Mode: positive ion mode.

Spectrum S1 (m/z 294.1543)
below 10%: 126.0531, 169.1060, 170.1135, 210.1138, 215.9376, 248.1501, 258.9246, 259.1288
10-30%: 128.1079, 162.0719, 212.1311, 258.1351, 276.1435 [C12H22NO6+]
above 70% of base peak: 230.1386 [C11H20NO4+]
ID: The ion is C12H24NO7+. Eluted at 22 s.

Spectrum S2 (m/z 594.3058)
below 10%: 109.1018 [C8H13+], 148.0026, 415.2544, 425.1300, 433.2702, 451.2844 [C24H44NaO4S+], 453.2836 [C25H41O7+], 522.2620
10-30%: 470.2984, 471.3175, 524.2904, 540.2855, 558.2858
above 70% of base peak: 469.2935 [C27H42NaO5+]
ID: Ion C29H49NNaO8S+, likely [M+Na]+ of C29H49NO8S; structure open. Likely class: Steroids and steroid derivatives. Eluted at 244 s.

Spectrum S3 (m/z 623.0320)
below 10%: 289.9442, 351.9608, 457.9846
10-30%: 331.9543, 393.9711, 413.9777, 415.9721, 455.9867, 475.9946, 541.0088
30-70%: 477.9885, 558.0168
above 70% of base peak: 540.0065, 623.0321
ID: No annotation. Eluted at 260 s.

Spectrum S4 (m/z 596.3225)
below 10%: 453.3009, 473.3165, 524.2810, 542.2906, 543.2949, 560.2977, 594.2780
10-30%: 148.0039 [C2H7NNaO3S+], 472.3103
above 70% of base peak: 471.3077 [C27H44NaO5+]
ID: Ion C29H51NNaO8S+, likely [M+Na]+ of C29H51NO8S; structure open. Likely class: Steroids and steroid derivatives. Eluted at 260 s.
Structure candidates for C29H51NO8S [M+Na]+, most likely first: CC(CCC(O)C(C)C1C(O)CC2C3C(O)CC4CC(O)CCC4(C)C3CCC21C)C(=O)NCCS(=O)(=O)O (in silico): 7% | CC(CCC(O)C(C)C1CCC2C3C(O)CC4CC(O)CCC4(C)C3CC(O)C12C)C(=O)NCCS(=O)(=O)O (in silico): 4% | CC(CCCC(C)C1CC(O)C2C3CC(O)C4(O)CC(O)CCC4(C)C3CCC12C)C(=O)NCCS(=O)(=O)O: 4% | something else: 85%

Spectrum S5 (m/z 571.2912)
below 10%: 126.0213, 253.1963 [C14H30NaS+], 255.2106 [C19H27+], 271.2058 [C19H27O+], 321.2516, 377.2867 [C24H41OS+], 395.3002 [C20H43O7+], 474.3268, 493.3448, 520.3116
10-30%: 473.3212, 502.3007
30-70%: 492.3382
above 70% of base peak: 491.3349 [C27H48NaO6+]
ID: Ion C27H48NaO9S+, likely [M+Na]+ of C27H48O9S; structure open. Likely class: Steroids and steroid derivatives. Eluted at 262 s.
Structure candidates for C27H48O9S [M+Na]+, most likely first: 5beta-scymnol sulfate, CC(CCC(O)C(CO)COS(=O)(=O)O)C1CCC2C3C(O)CC4CC(O)CCC4(C)C3CC(O)C12C: 14% | CC(CCCC(C)C1C(O)C(O)C2C1(C)CCC1C3(C)CCC(O)CC3CC(O)C12O)COS(=O)(=O)O: 3% | CC(CO)CCCC(C)C1C(O)C(O)C2C1(C)CCC1C3(C)CCC(O)CC3C(OS(=O)(=O)O)CC12O: 3% | something else: 80%

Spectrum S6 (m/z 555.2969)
below 10%: 145.1007 [C11H13+], 148.0035, 253.1980 [C16H29S+], 395.3035, 502.2581, 520.2725
10-30%: 403.2999 [C24H44NaOS+], 421.3083, 440.3203, 458.3316
30-70%: 439.3160, 476.3401
above 70% of base peak: 457.3286 [C27H46NaO4+], 475.3398 [C27H48NaO5+]
ID: Ion C27H48NaO8S+, likely [M+Na]+ of C27H48O8S; structure open. Likely class: Steroids and steroid derivatives. Eluted at 263 s.

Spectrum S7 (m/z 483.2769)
10-30%: 107.0865, 145.0997, 161.1337, 187.1474 [C14H19+], 199.1491, 368.3017, 386.3169 [C26H42O2+•]
30-70%: 147.1164 [C11H15+], 159.1169 [C12H15+], 213.1638 [C16H21+], 253.1931, 367.3004, 403.3226
above 70% of base peak: 385.3094 [C26H41O2+]
ID: Ion C26H43O6S+, likely [M+H-2H2O]+ of C26H46O8S; structure open. Likely class: Steroids and steroid derivatives. Eluted at 272 s.

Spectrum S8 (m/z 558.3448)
10-30%: 126.0223 [C2H8NO3S+], 145.1008 [C11H13+], 220.0643 [C8H14NO4S+], 227.1784 [C17H23+], 238.0744 [C8H16NO5S+], 241.1943 [C18H25+], 250.1112 [C10H20NO4S+], 253.1947 [C19H25+], 255.2105 [C19H27+], 380.3021, 397.3096 [C27H41O2+]
30-70%: 379.2993 [C27H39O+], 505.3171
above 70% of base peak: 504.3137 [C29H46NO4S+]
ID: The ion is C29H52NO7S+. Likely class: Steroids and steroid derivatives. Eluted at 286 s.

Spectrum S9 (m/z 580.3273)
below 10%: 150.0007, 437.3007, 457.3153, 528.2959 [C25H47NNaO7S+], 545.3118, 562.3160 [C29H49NNaO6S+], 563.3170, 580.3193
10-30%: 456.3161, 527.2985, 544.3053
30-70%: 526.2947
above 70% of base peak: 148.0039 [C2H7NNaO3S+], 455.3125 [C27H44NaO4+]
ID: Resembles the [M+Na]+ spectrum of Taurocholic acid (CC(CCC(=O)NCCS(=O)(=O)O)C1CCC2C3C(O)CC4CC(O)CCC4(C)C3CC(O)C12C, m/z 538.2809); the precursor differs by +C3H6. So [M+Na]+ of C29H51NO7S. The scaffold is a hypothesis. Eluted at 287 s.

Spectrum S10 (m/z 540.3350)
10-30%: 126.0218 [C2H8NO3S+], 171.1193 [C10H19S+], 173.1326 [C13H17+], 185.1333, 241.1951 [C18H25+], 253.1962, 255.2080
30-70%: 145.1010 [C11H13+], 159.1176 [C12H15+], 213.1643 [C16H21+], 250.1111 [C10H20NO4S+], 505.3187
above 70% of base peak: 379.2979 [C27H39O+], 504.3151 [C29H46NO4S+]
ID: The ion is C29H50NO6S+. Likely class: Steroids and steroid derivatives. Eluted at 287 s.

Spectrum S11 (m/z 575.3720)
below 10%: 159.1177, 255.2150, 269.1843, 380.3026, 506.3123, 522.3290, 523.3268
10-30%: 126.0220 [C2H8NO3S+], 145.1018 [C11H13+], 250.1115 [C10H20NO4S+], 253.1959
30-70%: 379.2990, 505.3173
above 70% of base peak: 504.3118
ID: Ion C29H55N2O7S+, likely [M+NH4]+ of C29H51NO7S; structure open. Likely class: Steroids and steroid derivatives. Eluted at 288 s.
Structure candidates for C29H51NO7S [M+NH4]+, most likely first: CC(CCCC(C)C1CCC2C3C(O)CC4CC(O)CCC4(C)C3CC(O)C12C)C(=O)NCCS(=O)(=O)O: 47% | something else: 53%

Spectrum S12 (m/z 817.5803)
below 10%: 245.1529, 337.2523, 338.2550, 357.2701, 374.2773
10-30%: 356.2677
30-70%: 373.2746 [C24H37O3+]
above 70% of base peak: 355.2632 [C24H35O2+]
ID: The ion is C48H81O10+. Likely class: Steroids and steroid derivatives. Eluted at 294 s.
Structure candidates for C24H40O5 [2M+H]+, most likely first: cholic acid, CC(CCC(=O)O)C1CCC2C3C(O)CC4CC(O)CCC4(C)C3CC(O)C12C: 30% | something else: 70%

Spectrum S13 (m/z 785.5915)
below 10%: 105.0708, 175.1473 [C13H19+], 181.1200, 195.1371 [C12H19O2+], 201.1656, 203.1800 [C15H23+], 215.1819, 243.2134, 275.2018, 339.2777, 356.2957
10-30%: 161.1345, 358.2865 [C24H38O2+•]
above 70% of base peak: 357.2782 [C24H37O2+]
ID: The ion is C48H81O8+. Eluted at 302 s.

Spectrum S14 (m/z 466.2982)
10-30%: 107.0876, 109.1023, 163.1472 [C12H19+], 177.1277 [C12H17O+], 189.1634 [C14H21+], 203.1790 [C15H23+], 227.1821 [C14H27S+]
30-70%: 135.1162 [C10H15+], 149.1325 [C11H17+], 208.0652, 323.2710, 341.2844 [C24H37O+], 466.2973 [precursor]
above 70% of base peak: 126.0215 [C2H8NO3S+]
ID: The ion is C26H44NO4S+. Likely class: Steroids and steroid derivatives. Eluted at 312 s.

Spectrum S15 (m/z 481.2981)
30-70%: 107.0859 [C8H11+], 119.0858 [C9H11+], 159.1170 [C12H15+], 161.1334, 173.1340, 199.1499, 215.1816, 355.1926 [C19H31O4S+]
above 70% of base peak: 145.1020 [C11H13+], 147.1168 [C11H15+], 213.1648, 365.3233 [C24H45S+], 383.3306 [C27H43O+], 463.2869 [C27H43O4S+]
ID: Ion C27H45O5S+, likely [M+H-2H2O]+ of C27H48O7S; structure open. Likely class: Steroids and steroid derivatives. Eluted at 317 s.
Structure candidates for C27H48O7S [M+H-2H2O]+, most likely first: CC(CCCC(C)C1CCC2C3C(O)CC4CC(O)CCC4(C)C3CC(O)C12C)COS(=O)(=O)O (in silico): 10% | something else: 90%

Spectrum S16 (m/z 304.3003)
below 10%: 190.9516
10-30%: 213.2422
above 70% of base peak: 212.2367 [C14H30N+], 304.3001 [precursor]
ID: The ion is C21H38N+. Likely class: Benzene and substituted derivatives. Eluted at 338 s.

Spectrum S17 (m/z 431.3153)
below 10%: 95.0824, 108.0884, 173.1362, 199.1411, 429.3168
10-30%: 101.0653, 145.1021, 161.1361, 189.1645 [C14H21+], 253.1889, 256.2153, 285.2585
30-70%: 147.1170 [C11H15+]
above 70% of base peak: 255.2104 [C19H27+]
ID: The ion is C27H43O4+. Eluted at 345 s.

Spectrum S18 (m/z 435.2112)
below 10%: 100.0764, 116.0802, 181.1242, 184.0685, 222.0594, 331.2135, 383.2933, 435.2063 [precursor]
10-30%: 146.9817 [C2H5NaO4P+], 203.0474, 322.1541
30-70%: 115.0760 [C6H11O2+], 221.0562
above 70% of base peak: 321.1432 [C12H27NaO6P+]
ID: Ion C18H37NaO8P+, likely [M+Na]+ of C18H37O8P; structure open. Likely class: Organic phosphoric acids and derivatives. Eluted at 352 s.
Structure candidates for C18H37O8P [M+Na]+, most likely first: bis(2-butoxyethyl) 2-(4-oxobutoxy)ethyl phosphate, CCCCOCCOP(=O)(OCCOCCCC)OCCOCCCC=O: 11% | CCCCOCCOP(=O)(OCCOCCCC)OCCOC(=O)CCC (in silico): 8% | CCCCOCCOP(=O)(OCCOCCCC)OCCOC(=O)C(C)C (in silico): 3% | something else: 78%

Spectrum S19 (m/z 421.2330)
below 10%: 141.0894 [C6H14NaO2+], 222.0611, 322.1480, 323.1493
10-30%: 203.0447 [C6H13NaO4P+]
30-70%: 146.9821 [C2H5NaO4P+], 221.0551 [C6H15NaO5P+]
above 70% of base peak: 321.1442 [C12H27NaO6P+], 421.2331 [precursor]
ID: The ion is C18H39NaO7P+. Likely class: Organic phosphoric acids and derivatives. Eluted at 369 s.

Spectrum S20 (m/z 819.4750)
below 10%: 146.9823, 423.2368
10-30%: 321.1433 [C12H27NaO6P+], 422.2358
above 70% of base peak: 421.2320 [C18H39NaO7P+]
ID: The ion is C36H78NaO14P2+. Likely class: Organic phosphoric acids and derivatives. Eluted at 369 s.

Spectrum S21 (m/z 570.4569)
below 10%: 131.0698, 134.0920, 175.0951, 178.1156, 195.1248, 239.1492 [C10H23O6+], 328.2071
10-30%: 221.1374 [C10H21O5+], 283.1751 [C12H27O7+], 327.1998, 372.2327
30-70%: 177.1120 [C8H17O4+], 371.2270 [C16H35O9+]
above 70% of base peak: 133.0861 [C6H13O3+]
ID: Ion C29H64NO9+, likely [M+NH4]+ of C29H60O9; structure open. Likely class: Organooxygen compounds. Eluted at 406 s.
Structure candidates for C29H60O9 [M+NH4]+, most likely first: CCCCCCCCCCCC(C)OCCOCCOCCOCCOCCOCCOCCOCCO: 27% | CCCCCCCCCCCCCOCCOCCOCCOCCOCCOCCOCCOCCO: 18% | something else: 55%

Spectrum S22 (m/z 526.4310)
below 10%: 134.0897, 178.1172, 195.1253, 221.1394, 328.2051
10-30%: 239.1485 [C10H23O6+], 283.1761
30-70%: 177.1118, 327.2014 [C14H31O8+]
above 70% of base peak: 133.0855
ID: Ion C27H60NO8+, likely [M+NH4]+ of C27H56O8; structure open. Likely class: Organooxygen compounds. Eluted at 408 s.
Structure candidates for C27H56O8 [M+NH4]+, most likely first: CCCCCCCCCCCCCOCCOCCOCCOCCOCCOCCOCCO: 17% | CCCCCCCCCCCC(C)OCCOCCOCCOCCOCCOCCOCCO (in silico): 9% | something else: 74%

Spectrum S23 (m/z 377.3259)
below 10%: 134.0885, 152.9823, 177.0030, 178.1228, 179.9985, 190.0943, 196.9650
10-30%: 107.0731, 179.0007, 196.1245
30-70%: 151.0962 [C6H15O4+], 177.1126
above 70% of base peak: 133.0851, 195.1228 [C8H19O5+]
ID: Ion C21H45O5+, likely [M+H]+ of C21H44O5; structure open. Likely class: Organooxygen compounds. Eluted at 409 s.
Structure candidates for C21H44O5 [M+H]+, most likely first: 2-[2-[2-(2-tridecoxyethoxy)ethoxy]ethoxy]ethanol, CCCCCCCCCCCCCOCCOCCOCCOCCO: 45% | 2-[2-[2-[2-(11-methyldodecoxy)ethoxy]ethoxy]ethoxy]ethanol, CC(C)CCCCCCCCCCOCCOCCOCCOCCO: 6% | something else: 49%

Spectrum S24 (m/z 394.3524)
below 10%: 124.9957, 134.0868, 155.1820, 185.9322, 190.1638, 196.1256, 216.9567, 234.1183, 299.9813
10-30%: 151.0960 [C6H15O4+], 177.1102, 303.1866
30-70%: 133.0853
above 70% of base peak: 195.1230 [C8H19O5+]
ID: The ion is C21H48NO5+. Another ion of the same compound would help confirm this. Eluted at 411 s.

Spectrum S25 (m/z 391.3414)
below 10%: 144.9673, 166.9814, 178.1179, 180.0044, 197.1269, 345.1971, 389.2350
10-30%: 134.0919, 151.0973 [C6H15O4+], 177.1154, 178.9990, 196.1241
above 70% of base peak: 133.0864, 195.1222 [C8H19O5+]
ID: The ion is C22H47O5+. Another ion of the same compound would help confirm this. Eluted at 428 s.

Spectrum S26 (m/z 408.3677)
below 10%: 107.0707 [C4H11O3+], 134.0856, 145.1033, 157.0491, 196.1317, 264.2733, 298.1745, 326.2698
10-30%: 151.0979, 177.1125
30-70%: 133.0859
above 70% of base peak: 195.1222 [C8H19O5+]
ID: Ion C22H50NO5+, likely [M+NH4]+ of C22H46O5; structure open. Likely class: Organooxygen compounds. Eluted at 428 s.
Structure candidates for C22H46O5 [M+NH4]+, most likely first: 2-[2-[2-(2-tetradecoxyethoxy)ethoxy]ethoxy]ethanol, CCCCCCCCCCCCCCOCCOCCOCCOCCO: 47% | CCCCCCCCCCC(C)CCOCCOCCOCCOCCO (in silico): 3% | something else: 50%

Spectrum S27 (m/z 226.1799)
10-30%: 97.0649 [C6H9O+], 109.1005 [C8H13+], 111.0798 [C7H11O+], 121.0997, 133.1030, 147.1156, 163.1463, 173.1333 [C13H17+]
30-70%: 105.0704 [C8H9+], 119.0847 [C9H11+], 145.1016 [C11H13+]
above 70% of base peak: 95.0862 [C7H11+], 107.0852 [C8H11+], 131.0862 [C10H11+]
ID: The ion is C13H24NO2+. Eluted at 451 s.

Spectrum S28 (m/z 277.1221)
10-30%: 165.0704 [C13H9+], 184.0861, 215.0835, 216.0932 [C17H12+•], 239.0883, 240.0929 [C19H12+•], 242.1094 [C19H14+•], 245.0880, 260.1107, 262.0990 [C18H14O2+•], 277.1206 [precursor]
30-70%: 241.0999 [C19H13+]
above 70% of base peak: 244.0863, 259.1124 [C19H15O+]
ID: Ion C19H17O2+, likely [M+H]+ of C19H16O2; structure open. Eluted at 475 s.

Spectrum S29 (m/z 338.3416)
30-70%: 95.0868, 100.0764 [C5H10NO+], 107.0866, 109.1014 [C8H13+], 111.0803 [C7H11O+], 111.1166 [C8H15+], 114.0911 [C6H12NO+], 303.3054, 321.3149 [C22H41O+]
above 70% of base peak: 97.1022, 121.1008 [C9H13+], 135.1167 [C10H15+], 149.1318 [C11H17+], 338.3412 [precursor]
ID: The ion is C22H44NO+. Likely class: Fatty Acyls. Eluted at 493 s.

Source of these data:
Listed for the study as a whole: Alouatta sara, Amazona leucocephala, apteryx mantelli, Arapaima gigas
MS platform: maXis
This injection: method: positive ESI, C18, maXis qTOF
Study: BileAcid - AnimalExtracts 88 positive
Keywords: bile acid, animal extract
